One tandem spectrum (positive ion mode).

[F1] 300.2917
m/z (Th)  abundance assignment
285.0901  8
284.2875  10
283.2805  30
283.2096  8
282.2788  100       C18H36NO+ loss of H2O
281.9735  7
270.9908  8
265.1386  6
264.2612  12
258.2394  6
257.2442  18
257.1436  7
253.1287  6
252.2690  24        C17H34N+ loss of CH4O2
251.8700  7
238.0630  7
223.1115  8
221.1147  9
211.1013  6
201.1302  8
197.1031  7
174.1343  7
173.0906  9
172.0487  7
151.1460  7
125.0573  7
122.8724  7
116.9020  8
Ion formula C18H38NO2+; adduct and structure open. Elutes at 5.5 min.
Ranked candidates for C18H37NO2 [M+H]+: 3-dehydro-sphinganine, CCCCCCCCCCCCCCCC(=O)C(N)CO: 10%; not listed: 90%

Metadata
Organism or sample type: Homo sapiens
MS platform: maXis
Preparation in this study: Moist swabs (50% ethanol), extracted in ethanol-water (1:1); reverse-phase C18 LC, ESI positive, Bruker maXis Impact MS/MS.
Sample: material: skin swab
Dataset: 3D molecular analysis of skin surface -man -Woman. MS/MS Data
